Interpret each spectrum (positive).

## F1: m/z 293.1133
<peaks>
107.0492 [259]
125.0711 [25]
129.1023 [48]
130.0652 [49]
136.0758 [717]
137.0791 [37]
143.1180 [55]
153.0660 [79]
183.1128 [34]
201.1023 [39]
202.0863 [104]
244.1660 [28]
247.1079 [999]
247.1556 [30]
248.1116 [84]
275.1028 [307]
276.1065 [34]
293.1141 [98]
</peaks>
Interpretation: Likely formula C14H16N2O5 ([M+H]+, ion C14H17N2O5+). Class: Carboxylic acids and derivatives. Confidence 0.99. Retention 0.6 min.
Possible structures for C14H16N2O5 [M+H]+ (probability): O=C(O)CCC1NC(=O)C(Cc2ccc(O)cc2)NC1=O (in silico): 17%; other: 83%
Peaks: 107.0492 = C7H7O+; 129.1023 = C6H13N2O+; 130.0652 = C9H8N+; 136.0758 = C8H10NO+; 153.0660 = C7H9N2O2+; 202.0863 = C12H12NO2+ loss of C2H5NO3; 247.1079 = C13H15N2O3+ loss of CH2O2; 275.1028 = C14H15N2O4+ loss of H2O; 293.1141 = precursor

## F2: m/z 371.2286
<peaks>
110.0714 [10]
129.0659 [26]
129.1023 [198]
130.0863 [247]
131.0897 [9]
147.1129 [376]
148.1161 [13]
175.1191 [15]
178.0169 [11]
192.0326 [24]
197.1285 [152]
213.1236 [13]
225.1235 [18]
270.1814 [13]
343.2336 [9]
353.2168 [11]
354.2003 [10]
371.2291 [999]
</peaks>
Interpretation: Likely formula C17H30N4O5 ([M+H]+, ion C17H31N4O5+). Class: Polypeptides. Confidence 0.97. Retention 0.6 min.
Possible structures for C17H30N4O5 [M+H]+ (probability): Pyroglutamylisoleucyllysine, CCC(C)C(NC(=O)C1CCC(=O)N1)C(=O)NC(CCCCN)C(=O)O: 24%; PyroGlu-Leu-Lys, CC(C)CC(NC(=O)C1CCC(=O)N1)C(=O)NC(CCCCN)C(=O)O: 18%; other: 58%
Peaks: 129.0659 = C5H9N2O2+; 129.1023 = C6H13N2O+; 130.0863 = C6H12NO2+; 147.1129 = C6H15N2O2+; 197.1285 = C10H17N2O2+; 225.1235 = C11H17N2O3+; 371.2291 = precursor

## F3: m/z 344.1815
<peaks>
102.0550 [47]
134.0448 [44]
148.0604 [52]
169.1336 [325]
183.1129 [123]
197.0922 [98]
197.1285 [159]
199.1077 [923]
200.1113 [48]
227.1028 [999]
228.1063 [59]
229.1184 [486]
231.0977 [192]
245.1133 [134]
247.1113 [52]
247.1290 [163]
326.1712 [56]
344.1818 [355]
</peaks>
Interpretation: Likely formula C15H25N3O6 ([M+H]+, ion C15H26N3O6+). Class: Carboxylic acids and derivatives. Confidence 1.00. Retention 0.6 min.
Possible structures for C15H25N3O6 [M+H]+ (probability): Pro-Glu-Val, CC(C)C(NC(=O)C(CCC(=O)O)NC(=O)C1CCCN1)C(=O)O: 43%; other: 57%
Peaks: 102.0550 = C4H8NO2+; 134.0448 = C4H8NO4+; 148.0604 = C5H10NO4+; 169.1336 = C9H17N2O+; 183.1129 = C9H15N2O2+; 197.0922 = C9H13N2O3+; 197.1285 = C10H17N2O2+; 199.1077 = C9H15N2O3+; 227.1028 = C10H15N2O4+; 229.1184 = C10H17N2O4+; 231.0977 = C9H15N2O5+; 245.1133 = C10H17N2O5+ loss of C5H9NO; 247.1290 = C10H19N2O5+ loss of C5H7NO; 326.1712 = C15H24N3O5+ loss of H2O; 344.1818 = precursor

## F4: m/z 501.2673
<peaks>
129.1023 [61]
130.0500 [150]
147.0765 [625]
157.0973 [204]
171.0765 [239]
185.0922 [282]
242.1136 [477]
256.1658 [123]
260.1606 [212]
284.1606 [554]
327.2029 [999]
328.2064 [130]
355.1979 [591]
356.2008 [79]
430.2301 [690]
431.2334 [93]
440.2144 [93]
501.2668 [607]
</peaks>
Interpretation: Likely formula C21H36N6O8 ([M+H]+, ion C21H37N6O8+). Confidence 0.99. Retention 0.6 min.
Peaks: 129.1023 = C6H13N2O+; 130.0500 = C5H8NO3+; 147.0765 = C5H11N2O3+; 157.0973 = C7H13N2O2+; 171.0765 = C7H11N2O3+; 185.0922 = C8H13N2O3+; 242.1136 = C10H16N3O4+; 256.1658 = C12H22N3O3+; 260.1606 = C11H22N3O4+; 284.1606 = C13H22N3O4+; 355.1979 = C16H27N4O5+; 430.2301 = C18H32N5O7+ loss of C3H5NO; 440.2144 = C19H30N5O7+ loss of C2H7NO; 501.2668 = precursor

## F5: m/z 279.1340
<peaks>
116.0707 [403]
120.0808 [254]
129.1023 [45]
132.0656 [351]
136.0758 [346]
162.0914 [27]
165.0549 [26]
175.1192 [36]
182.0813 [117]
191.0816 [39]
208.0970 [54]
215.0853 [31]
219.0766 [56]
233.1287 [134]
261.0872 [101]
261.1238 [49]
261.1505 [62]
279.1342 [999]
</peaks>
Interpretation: Likely formula C14H18N2O4 ([M+H]+, ion C14H19N2O4+). Class: Carboxylic acids and derivatives. Confidence 0.97. Retention 0.7 min.
Possible structures for C14H18N2O4 [M+H]+ (probability): tyrosyl-proline, NC(Cc1ccc(O)cc1)C(=O)N1CCCC1C(=O)O: 13%; NC(Cc1ccccc1)C(=O)N1CC(O)CC1C(=O)O: 11%; other: 76%
Peaks: 116.0707 = C5H10NO2+; 120.0808 = C8H10N+; 129.1023 = C6H13N2O+; 132.0656 = C5H10NO3+; 136.0758 = C8H10NO+; 162.0914 = C10H12NO+; 165.0549 = C9H9O3+; 182.0813 = C9H12NO3+ loss of C5H7NO; 191.0816 = C10H11N2O2+ loss of C4H8O2; 208.0970 = C11H14NO3+ loss of C3H5NO; 219.0766 = C11H11N2O3+ loss of C3H8O; 233.1287 = C13H17N2O2+ loss of CH2O2; 261.1238 = C14H17N2O3+ loss of H2O; 279.1342 = precursor

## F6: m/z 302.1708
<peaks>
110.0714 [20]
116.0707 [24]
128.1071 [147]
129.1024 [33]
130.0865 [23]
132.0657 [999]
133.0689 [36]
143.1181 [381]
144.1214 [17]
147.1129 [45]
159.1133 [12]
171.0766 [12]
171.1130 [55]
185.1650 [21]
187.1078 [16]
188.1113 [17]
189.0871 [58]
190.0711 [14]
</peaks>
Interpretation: Likely formula C13H23N3O5 ([M+H]+, ion C13H24N3O5+). Class: Carboxylic acids and derivatives. Confidence 0.99. Retention 0.7 min.
Possible structures for C13H23N3O5 [M+H]+ (probability): CC(C)CC(NC(=O)CN)C(=O)N1CC(O)CC1C(=O)O: 10%; CCC(C)C(NC(=O)CN)C(=O)N1CC(O)CC1C(=O)O (in silico): 5%; other: 85%
Peaks: 128.1071 = C7H14NO+; 132.0657 = C5H10NO3+; 143.1181 = C7H15N2O+; 147.1129 = C6H15N2O2+; 171.1130 = C8H15N2O2+; 189.0871 = C7H13N2O4+

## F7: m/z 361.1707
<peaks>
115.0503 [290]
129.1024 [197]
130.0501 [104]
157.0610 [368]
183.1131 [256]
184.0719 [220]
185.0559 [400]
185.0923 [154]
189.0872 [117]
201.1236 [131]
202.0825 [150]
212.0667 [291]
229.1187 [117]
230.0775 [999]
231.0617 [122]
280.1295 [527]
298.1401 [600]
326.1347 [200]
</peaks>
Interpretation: Likely formula C14H24N4O7 ([M+H]+, ion C14H25N4O7+). Confidence 0.98. Retention 0.7 min.
Peaks: 115.0503 = C4H7N2O2+; 129.1024 = C6H13N2O+; 130.0501 = C5H8NO3+; 157.0610 = C6H9N2O3+; 183.1131 = C9H15N2O2+; 184.0719 = C7H10N3O3+; 185.0559 = C7H9N2O4+; 185.0923 = C8H13N2O3+; 189.0872 = C7H13N2O4+; 201.1236 = C9H17N2O3+; 202.0825 = C7H12N3O4+; 212.0667 = C8H10N3O4+; 229.1187 = C10H17N2O4+; 230.0775 = C8H12N3O5+; 231.0617 = C8H11N2O6+; 280.1295 = C13H18N3O4+ loss of CH7NO3; 298.1401 = C13H20N3O5+ loss of CH5NO2; 326.1347 = C14H20N3O6+ loss of H2O + NH3

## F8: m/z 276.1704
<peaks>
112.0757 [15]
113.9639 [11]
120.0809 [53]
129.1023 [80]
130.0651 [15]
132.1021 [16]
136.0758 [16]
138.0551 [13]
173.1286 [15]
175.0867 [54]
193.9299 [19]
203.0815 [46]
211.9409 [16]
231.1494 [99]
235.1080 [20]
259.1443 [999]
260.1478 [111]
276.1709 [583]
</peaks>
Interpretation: Likely formula C15H21N3O2 ([M+H]+, ion C15H22N3O2+). Class: Carboxylic acids and derivatives. Confidence 0.72. Retention 0.7 min.
Possible structures for C15H21N3O2 [M+H]+ (probability): 3-(4-aminobutyl)-6-benzylpiperazine-2,5-dione, NCCCCC1NC(=O)C(Cc2ccccc2)NC1=O: 39%; other: 61%
Peaks: 120.0809 = C8H10N+; 129.1023 = C6H13N2O+; 175.0867 = C10H11N2O+; 203.0815 = C11H11N2O2+ loss of C4H11N; 231.1494 = C14H19N2O+ loss of CH3NO; 259.1443 = C15H19N2O2+ loss of NH3; 276.1709 = precursor

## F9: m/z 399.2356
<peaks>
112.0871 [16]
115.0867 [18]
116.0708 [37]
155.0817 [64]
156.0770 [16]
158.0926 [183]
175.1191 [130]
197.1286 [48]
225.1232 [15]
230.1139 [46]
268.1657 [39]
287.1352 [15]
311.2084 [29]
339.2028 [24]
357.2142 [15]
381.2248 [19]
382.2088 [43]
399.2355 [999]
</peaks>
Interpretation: Likely formula C17H30N6O5 ([M+H]+, ion C17H31N6O5+). Confidence 0.97. Retention 0.7 min.
Peaks: 112.0871 = C5H10N3+; 115.0867 = C5H11N2O+; 116.0708 = C5H10NO2+; 155.0817 = C7H11N2O2+; 156.0770 = C6H10N3O2+; 158.0926 = C6H12N3O2+; 175.1191 = C6H15N4O2+; 197.1286 = C10H17N2O2+; 225.1232 = C11H17N2O3+; 230.1139 = C9H16N3O4+; 268.1657 = C13H22N3O3+; 287.1352 = C11H19N4O5+; 311.2084 = C15H27N4O3+ loss of C2H4N2O2; 339.2028 = C16H27N4O4+ loss of CH4N2O; 357.2142 = C16H29N4O5+ loss of CH2N2; 381.2248 = C17H29N6O4+ loss of H2O; 382.2088 = C17H28N5O5+ loss of NH3; 399.2355 = precursor

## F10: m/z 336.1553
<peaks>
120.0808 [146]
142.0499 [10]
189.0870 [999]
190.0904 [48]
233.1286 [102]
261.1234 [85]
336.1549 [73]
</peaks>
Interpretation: Likely formula C16H21N3O5 ([M+H]+, ion C16H22N3O5+). Class: Carboxylic acids and derivatives. Confidence 0.97. Retention 0.7 min.
Possible structures for C16H21N3O5 [M+H]+ (probability): NC(Cc1ccccc1)C(=O)N1CC(O)CC1C(=O)NCC(=O)O (in silico): 22%; other: 78%
Peaks: 120.0808 = C8H10N+; 189.0870 = C7H13N2O4+; 233.1286 = C13H17N2O2+; 261.1234 = C14H17N2O3+ loss of C2H5NO2; 336.1549 = precursor

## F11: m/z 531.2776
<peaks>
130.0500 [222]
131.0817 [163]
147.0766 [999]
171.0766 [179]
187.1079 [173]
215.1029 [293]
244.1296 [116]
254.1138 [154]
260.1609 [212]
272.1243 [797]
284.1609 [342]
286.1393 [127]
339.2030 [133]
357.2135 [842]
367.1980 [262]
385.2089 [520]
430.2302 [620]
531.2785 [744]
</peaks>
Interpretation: Likely formula C22H38N6O9 ([M+H]+, ion C22H39N6O9+). Confidence 0.96. Retention 0.8 min.
Peaks: 130.0500 = C5H8NO3+; 131.0817 = C5H11N2O2+; 147.0766 = C5H11N2O3+; 171.0766 = C7H11N2O3+; 187.1079 = C8H15N2O3+; 215.1029 = C9H15N2O4+; 244.1296 = C10H18N3O4+; 254.1138 = C11H16N3O4+; 260.1609 = C11H22N3O4+; 272.1243 = C11H18N3O5+; 284.1609 = C13H22N3O4+; 286.1393 = C12H20N3O5+; 385.2089 = C17H29N4O6+; 430.2302 = C18H32N5O7+; 531.2785 = precursor

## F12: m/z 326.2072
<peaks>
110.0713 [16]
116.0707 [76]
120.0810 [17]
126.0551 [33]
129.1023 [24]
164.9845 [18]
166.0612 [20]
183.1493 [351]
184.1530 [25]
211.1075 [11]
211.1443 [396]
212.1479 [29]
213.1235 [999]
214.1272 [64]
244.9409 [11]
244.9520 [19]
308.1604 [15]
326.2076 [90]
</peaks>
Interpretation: Likely formula C16H27N3O4 ([M+H]+, ion C16H28N3O4+). Class: Polypeptides. Confidence 1.00. Retention 0.8 min.
Possible structures for C16H27N3O4 [M+H]+ (probability): Ile-Pro-Pro, CCC(C)C(N)C(=O)N1CCCC1C(=O)N1CCCC1C(=O)O: 47%; Leu-Pro-Pro, CC(C)CC(N)C(=O)N1CCCC1C(=O)N1CCCC1C(=O)O: 32%; other: 21%
Peaks: 116.0707 = C5H10NO2+; 183.1493 = C10H19N2O+; 211.1443 = C11H19N2O2+; 213.1235 = C10H17N2O3+; 326.2076 = precursor

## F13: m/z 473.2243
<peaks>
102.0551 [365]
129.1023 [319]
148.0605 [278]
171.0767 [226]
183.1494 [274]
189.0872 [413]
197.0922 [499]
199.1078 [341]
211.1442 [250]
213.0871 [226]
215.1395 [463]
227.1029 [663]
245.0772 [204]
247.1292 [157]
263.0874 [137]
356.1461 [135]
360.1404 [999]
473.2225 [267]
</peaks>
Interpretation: Likely formula C20H32N4O9 ([M+H]+, ion C20H33N4O9+). Confidence 0.99. Retention 0.9 min.
Peaks: 102.0551 = C4H8NO2+; 129.1023 = C6H13N2O+; 148.0605 = C5H10NO4+; 171.0767 = C7H11N2O3+; 183.1494 = C10H19N2O+; 189.0872 = C7H13N2O4+; 197.0922 = C9H13N2O3+; 199.1078 = C9H15N2O3+; 211.1442 = C11H19N2O2+; 213.0871 = C9H13N2O4+; 215.1395 = C10H19N2O3+; 227.1029 = C10H15N2O4+; 245.0772 = C9H13N2O6+; 247.1292 = C10H19N2O5+; 263.0874 = C9H15N2O7+; 356.1461 = C15H22N3O7+; 360.1404 = C14H22N3O8+; 473.2225 = precursor

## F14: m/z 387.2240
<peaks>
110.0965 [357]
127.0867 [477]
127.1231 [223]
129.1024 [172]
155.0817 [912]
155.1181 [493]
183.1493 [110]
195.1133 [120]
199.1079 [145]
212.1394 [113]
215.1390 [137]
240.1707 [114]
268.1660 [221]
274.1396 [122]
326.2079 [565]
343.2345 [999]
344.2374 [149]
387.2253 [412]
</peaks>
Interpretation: Likely formula C17H30N4O6 ([M+H]+, ion C17H31N4O6+). Confidence 0.87. Retention 1.0 min.
Peaks: 110.0965 = C7H12N+; 127.0867 = C6H11N2O+; 127.1231 = C7H15N2+; 129.1024 = C6H13N2O+; 155.0817 = C7H11N2O2+; 155.1181 = C8H15N2O+; 183.1493 = C10H19N2O+; 195.1133 = C10H15N2O2+; 199.1079 = C9H15N2O3+; 212.1394 = C10H18N3O2+; 215.1390 = C10H19N2O3+; 240.1707 = C12H22N3O2+; 268.1660 = C13H22N3O3+; 274.1396 = C11H20N3O5+; 326.2079 = C16H28N3O4+ loss of CH3NO2; 343.2345 = C16H31N4O4+ loss of CO2; 387.2253 = precursor

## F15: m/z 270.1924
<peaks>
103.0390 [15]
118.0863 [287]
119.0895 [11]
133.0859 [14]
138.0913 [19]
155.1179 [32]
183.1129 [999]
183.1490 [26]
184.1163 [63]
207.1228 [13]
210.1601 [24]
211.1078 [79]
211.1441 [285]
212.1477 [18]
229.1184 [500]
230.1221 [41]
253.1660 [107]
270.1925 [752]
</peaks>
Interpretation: Likely formula C12H23N5O2 ([M+H]+, ion C12H24N5O2+). Class: Carboxylic acids and derivatives. Confidence 0.96. Retention 1.0 min.
Possible structures for C12H23N5O2 [M+H]+ (probability): cyclo(L-Leu-Arg), CC(C)CC1NC(=O)C(CCCNC(=N)N)NC1=O: 50%; CCC(C)C1NC(=O)C(CCCNC(=N)N)NC1=O (in silico): 6%; other: 44%
Peaks: 118.0863 = C5H12NO2+; 183.1129 = C9H15N2O2+ loss of C3H9N3; 211.1441 = C11H19N2O2+ loss of CH5N3; 253.1660 = C12H21N4O2+ loss of NH3; 270.1925 = precursor

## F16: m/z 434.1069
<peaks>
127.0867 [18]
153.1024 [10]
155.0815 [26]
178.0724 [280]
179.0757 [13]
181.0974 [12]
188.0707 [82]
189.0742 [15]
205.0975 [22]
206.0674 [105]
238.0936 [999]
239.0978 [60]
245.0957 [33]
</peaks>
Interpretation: Likely formula C14H20N5O9P ([M+H]+, ion C14H21N5O9P+). Confidence 0.95. Retention 1.1 min.
Possible structures for C14H20N5O9P [M+H]+ (probability): COC(=O)C(C)Nc1nc2c(ncn2C2CC(O)C(COP(=O)(O)O)O2)c(=O)[nH]1 (in silico): 20%; other: 80%
Peaks: 178.0724 = C7H8N5O+; 206.0674 = C8H8N5O2+; 238.0936 = C9H12N5O3+

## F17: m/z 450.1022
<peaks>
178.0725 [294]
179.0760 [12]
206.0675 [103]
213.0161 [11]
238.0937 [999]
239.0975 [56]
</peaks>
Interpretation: Ion formula C14H21N5O10P+; adduct and structure open. Class: Purine nucleotides. Confidence 0.94. Retention 1.1 min.
Peaks: 178.0725 = C7H8N5O+; 206.0675 = C8H8N5O2+; 238.0937 = C9H12N5O3+

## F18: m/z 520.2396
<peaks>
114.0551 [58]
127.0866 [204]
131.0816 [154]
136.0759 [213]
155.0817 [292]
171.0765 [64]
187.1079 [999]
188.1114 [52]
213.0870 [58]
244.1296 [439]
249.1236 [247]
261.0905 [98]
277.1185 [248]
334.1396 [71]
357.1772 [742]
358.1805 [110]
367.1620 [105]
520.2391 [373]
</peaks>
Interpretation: Likely formula C24H33N5O8 ([M+H]+, ion C24H34N5O8+). Confidence 0.98. Retention 1.1 min.
Peaks: 114.0551 = C5H8NO2+; 127.0866 = C6H11N2O+; 131.0816 = C5H11N2O2+; 136.0759 = C8H10NO+; 155.0817 = C7H11N2O2+; 171.0765 = C7H11N2O3+; 187.1079 = C8H15N2O3+; 213.0870 = C9H13N2O4+; 244.1296 = C10H18N3O4+; 249.1236 = C13H17N2O3+; 261.0905 = C18H13O2+; 277.1185 = C14H17N2O4+; 334.1396 = C16H20N3O5+; 357.1772 = C15H25N4O6+; 367.1620 = C16H23N4O6+; 520.2391 = precursor

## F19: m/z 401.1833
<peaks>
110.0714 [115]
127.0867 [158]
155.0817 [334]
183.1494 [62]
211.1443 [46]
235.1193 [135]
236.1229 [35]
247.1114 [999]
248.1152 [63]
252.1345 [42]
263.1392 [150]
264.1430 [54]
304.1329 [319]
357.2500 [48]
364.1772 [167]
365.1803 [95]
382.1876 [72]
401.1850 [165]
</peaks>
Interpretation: Likely formula C17H28N4O5S ([M+H]+, ion C17H29N4O5S+). Class: Polypeptides. Confidence 0.94. Retention 1.1 min.
Possible structures for C17H28N4O5S [M+H]+ (probability): CSCCC(NC(=O)C1CCCN1C(=O)CNC(=O)C1CCCN1)C(=O)O (in silico): 22%; other: 78%
Peaks: 110.0714 = C5H8N3+; 127.0867 = C6H11N2O+; 155.0817 = C7H11N2O2+; 183.1494 = C10H19N2O+; 211.1443 = C11H19N2O2+; 235.1193 = C11H15N4O2+; 247.1114 = C10H19N2O3S+; 252.1345 = C12H18N3O3+; 263.1392 = C14H19N2O3+; 304.1329 = C12H22N3O4S+ loss of C5H7NO; 401.1850 = precursor

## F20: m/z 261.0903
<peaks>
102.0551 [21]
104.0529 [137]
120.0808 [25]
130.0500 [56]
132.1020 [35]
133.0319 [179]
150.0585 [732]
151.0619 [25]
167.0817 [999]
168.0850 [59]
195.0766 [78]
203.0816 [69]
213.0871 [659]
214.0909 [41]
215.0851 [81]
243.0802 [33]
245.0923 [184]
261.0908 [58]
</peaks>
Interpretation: [M+H]+ of C10H16N2O4S. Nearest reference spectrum PyroGlu-Met, CSCCC(NC(=O)C1CCC(=O)N1)C(=O)O; the fit is partial, so an isomer is as likely. Compound class: Organic acids and derivatives / Carboxylic acids and derivatives. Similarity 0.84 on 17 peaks. Retention 1.2 min.
Peaks: 102.0551 = C4H8NO2+; 104.0529 = C4H10NS+; 120.0808 = C8H10N+; 130.0500 = C5H8NO3+; 132.1020 = C6H14NO2+; 133.0319 = C5H9O2S+; 150.0585 = C5H12NO2S+; 167.0817 = C8H11N2O2+ loss of C2H6O2S; 195.0766 = C9H11N2O3+ loss of CH6OS; 213.0871 = C9H13N2O4+ loss of CH4S; 215.0851 = C9H15N2O2S+ loss of CH2O2; 243.0802 = C10H15N2O3S+ loss of H2O; 261.0908 = precursor

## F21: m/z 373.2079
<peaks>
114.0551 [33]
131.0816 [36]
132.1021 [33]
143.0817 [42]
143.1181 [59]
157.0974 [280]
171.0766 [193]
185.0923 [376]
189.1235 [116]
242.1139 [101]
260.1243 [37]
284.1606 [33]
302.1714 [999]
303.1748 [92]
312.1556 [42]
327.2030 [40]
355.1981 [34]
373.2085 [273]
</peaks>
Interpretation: Likely formula C16H28N4O6 ([M+H]+, ion C16H29N4O6+). Class: Carboxylic acids and derivatives. Confidence 1.00. Retention 1.2 min.
Peaks: 143.0817 = C6H11N2O2+; 143.1181 = C7H15N2O+; 157.0974 = C7H13N2O2+; 171.0766 = C7H11N2O3+; 185.0923 = C8H13N2O3+; 189.1235 = C8H17N2O3+; 242.1139 = C10H16N3O4+; 302.1714 = C13H24N3O5+ loss of C3H5NO; 312.1556 = C14H22N3O5+ loss of C2H7NO; 327.2030 = C15H27N4O4+ loss of CH2O2; 373.2085 = precursor

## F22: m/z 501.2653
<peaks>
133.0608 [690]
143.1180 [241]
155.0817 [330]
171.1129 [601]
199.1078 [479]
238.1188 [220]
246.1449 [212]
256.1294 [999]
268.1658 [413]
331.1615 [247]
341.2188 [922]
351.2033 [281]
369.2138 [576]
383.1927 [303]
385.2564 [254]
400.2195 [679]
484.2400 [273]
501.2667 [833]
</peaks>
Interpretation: Likely formula C21H36N6O8 ([M+H]+, ion C21H37N6O8+). Confidence 0.99. Retention 1.4 min.
Peaks: 133.0608 = C4H9N2O3+; 143.1180 = C7H15N2O+; 155.0817 = C7H11N2O2+; 171.1129 = C8H15N2O2+; 199.1078 = C9H15N2O3+; 238.1188 = C11H16N3O3+; 246.1449 = C10H20N3O4+; 256.1294 = C11H18N3O4+; 268.1658 = C13H22N3O3+; 331.1615 = C13H23N4O6+; 341.2188 = C16H29N4O4+; 351.2033 = C17H27N4O4+; 369.2138 = C17H29N4O5+; 383.1927 = C17H27N4O6+; 385.2564 = C17H33N6O4+; 400.2195 = C17H30N5O6+; 484.2400 = C21H34N5O8+ loss of NH3; 501.2667 = precursor

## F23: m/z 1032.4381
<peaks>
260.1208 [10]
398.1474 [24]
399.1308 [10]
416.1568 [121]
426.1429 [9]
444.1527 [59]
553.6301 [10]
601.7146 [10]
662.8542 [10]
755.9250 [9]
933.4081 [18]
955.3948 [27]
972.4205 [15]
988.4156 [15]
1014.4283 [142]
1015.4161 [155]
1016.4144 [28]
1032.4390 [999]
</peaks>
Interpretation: Not annotated. Retention 1.4 min.

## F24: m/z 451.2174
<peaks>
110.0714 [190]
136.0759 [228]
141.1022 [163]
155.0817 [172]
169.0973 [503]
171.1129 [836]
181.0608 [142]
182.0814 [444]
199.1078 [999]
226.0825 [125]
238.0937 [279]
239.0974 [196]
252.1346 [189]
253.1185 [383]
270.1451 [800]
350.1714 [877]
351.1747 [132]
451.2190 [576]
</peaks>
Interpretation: Likely formula C21H30N4O7 ([M+H]+, ion C21H31N4O7+). Class: Polypeptides. Confidence 0.99. Retention 1.4 min.
Possible structures for C21H30N4O7 [M+H]+ (probability): CC(NC(=O)C1CCCN1C(=O)C(N)C(C)O)C(=O)NC(Cc1ccc(O)cc1)C(=O)O (in silico): 16%; other: 84%
Peaks: 110.0714 = C5H8N3+; 136.0759 = C8H10NO+; 141.1022 = C7H13N2O+; 155.0817 = C7H11N2O2+; 169.0973 = C8H13N2O2+; 171.1129 = C8H15N2O2+; 181.0608 = C8H9N2O3+; 182.0814 = C9H12NO3+; 199.1078 = C9H15N2O3+; 226.0825 = C9H12N3O4+; 252.1346 = C12H18N3O3+; 253.1185 = C12H17N2O4+; 270.1451 = C12H20N3O4+; 350.1714 = C17H24N3O5+; 451.2190 = precursor

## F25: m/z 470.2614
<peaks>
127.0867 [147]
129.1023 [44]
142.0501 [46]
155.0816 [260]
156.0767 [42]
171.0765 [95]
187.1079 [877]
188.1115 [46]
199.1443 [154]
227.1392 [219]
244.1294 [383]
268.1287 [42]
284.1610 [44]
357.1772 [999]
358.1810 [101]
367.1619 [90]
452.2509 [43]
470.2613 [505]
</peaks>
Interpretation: Likely formula C21H35N5O7 ([M+H]+, ion C21H36N5O7+). Confidence 0.94. Retention 1.4 min.
Peaks: 127.0867 = C6H11N2O+; 129.1023 = C6H13N2O+; 142.0501 = C6H8NO3+; 155.0816 = C7H11N2O2+; 156.0767 = C6H10N3O2+; 171.0765 = C7H11N2O3+; 187.1079 = C8H15N2O3+; 199.1443 = C10H19N2O2+; 227.1392 = C11H19N2O3+; 244.1294 = C10H18N3O4+; 268.1287 = C12H18N3O4+; 284.1610 = C13H22N3O4+; 357.1772 = C15H25N4O6+; 367.1619 = C16H23N4O6+; 452.2509 = C21H34N5O6+ loss of H2O; 470.2613 = precursor

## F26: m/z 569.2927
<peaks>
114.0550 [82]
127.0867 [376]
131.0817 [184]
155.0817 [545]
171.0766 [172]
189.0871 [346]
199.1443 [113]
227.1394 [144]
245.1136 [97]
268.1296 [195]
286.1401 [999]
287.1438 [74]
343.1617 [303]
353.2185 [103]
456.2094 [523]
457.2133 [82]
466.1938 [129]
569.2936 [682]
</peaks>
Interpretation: Likely formula C25H40N6O9 ([M+H]+, ion C25H41N6O9+). Confidence 0.97. Retention 1.4 min.
Peaks: 114.0550 = C5H8NO2+; 127.0867 = C6H11N2O+; 131.0817 = C5H11N2O2+; 155.0817 = C7H11N2O2+; 171.0766 = C7H11N2O3+; 189.0871 = C7H13N2O4+; 199.1443 = C10H19N2O2+; 227.1394 = C11H19N2O3+; 245.1136 = C10H17N2O5+; 268.1296 = C12H18N3O4+; 286.1401 = C12H20N3O5+; 343.1617 = C14H23N4O6+; 456.2094 = C19H30N5O8+; 466.1938 = C20H28N5O8+; 569.2936 = precursor

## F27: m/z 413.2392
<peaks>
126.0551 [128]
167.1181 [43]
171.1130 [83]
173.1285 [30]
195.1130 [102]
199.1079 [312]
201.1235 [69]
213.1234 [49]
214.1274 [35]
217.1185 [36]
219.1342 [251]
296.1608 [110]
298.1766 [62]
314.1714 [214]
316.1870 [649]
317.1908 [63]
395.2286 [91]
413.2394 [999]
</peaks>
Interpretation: Likely formula C19H32N4O6 ([M+H]+, ion C19H33N4O6+). Class: Polypeptides. Confidence 1.00. Retention 1.4 min.
Possible structures for C19H32N4O6 [M+H]+ (probability): CC(C)C(NC(=O)C(NC(=O)C1CCCN1C(=O)C1CCCN1)C(C)O)C(=O)O (in silico): 20%; other: 80%
Peaks: 126.0551 = C6H8NO2+; 167.1181 = C9H15N2O+; 171.1130 = C8H15N2O2+; 173.1285 = C8H17N2O2+; 195.1130 = C10H15N2O2+; 199.1079 = C9H15N2O3+; 201.1235 = C9H17N2O3+; 213.1234 = C10H17N2O3+; 217.1185 = C9H17N2O4+; 219.1342 = C9H19N2O4+; 296.1608 = C14H22N3O4+; 298.1766 = C14H24N3O4+; 314.1714 = C14H24N3O5+ loss of C5H9NO; 316.1870 = C14H26N3O5+ loss of C5H7NO; 395.2286 = C19H31N4O5+ loss of H2O; 413.2394 = precursor

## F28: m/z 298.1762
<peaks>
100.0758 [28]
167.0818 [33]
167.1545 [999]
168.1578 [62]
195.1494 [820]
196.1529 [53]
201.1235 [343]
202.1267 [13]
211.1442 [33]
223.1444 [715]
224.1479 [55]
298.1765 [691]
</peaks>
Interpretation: Ion formula probably C14H24N3O4+. Confidence 0.52. Retention 1.4 min.
Peaks: 167.1545 = C10H19N2+; 195.1494 = C11H19N2O+; 201.1235 = C9H17N2O3+ loss of C5H7NO; 223.1444 = C12H19N2O2+ loss of C2H5NO2; 298.1765 = precursor

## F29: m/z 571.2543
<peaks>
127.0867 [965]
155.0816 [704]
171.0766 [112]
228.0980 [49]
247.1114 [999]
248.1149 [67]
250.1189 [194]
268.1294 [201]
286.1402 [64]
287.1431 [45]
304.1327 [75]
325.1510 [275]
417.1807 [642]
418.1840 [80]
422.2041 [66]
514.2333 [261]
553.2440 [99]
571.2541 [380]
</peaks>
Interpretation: Likely formula C24H38N6O8S ([M+H]+, ion C24H39N6O8S+). Class: Polypeptides. Confidence 0.99. Retention 1.5 min.
Possible structures for C24H38N6O8S [M+H]+ (probability): CSCCC(NC(=O)C1CCCN1C(=O)CNC(=O)C1CC(O)CN1C(=O)C1CCCN1C(=O)CN)C(=O)O (in silico): 12%; other: 88%
Peaks: 127.0867 = C6H11N2O+; 155.0816 = C7H11N2O2+; 171.0766 = C7H11N2O3+; 228.0980 = C9H14N3O4+; 250.1189 = C12H16N3O3+; 268.1294 = C12H18N3O4+; 286.1402 = C12H20N3O5+; 325.1510 = C14H21N4O5+; 417.1807 = C17H29N4O6S+; 422.2041 = C19H28N5O6+; 514.2333 = C22H36N5O7S+ loss of C2H3NO; 553.2440 = C24H37N6O7S+ loss of H2O; 571.2541 = precursor

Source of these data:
Organism: Pseudomonas sp. GM30
Instrument: Q Exactive
Sample metadata: strain: Pseudomonas sp. GM30; method: C18 reverse phase, positive mode, Q Exactive; extract: methanol-water (1:1); medium: R2A; material: culture supernatant
Title: Populus trees 153 microbial isolates
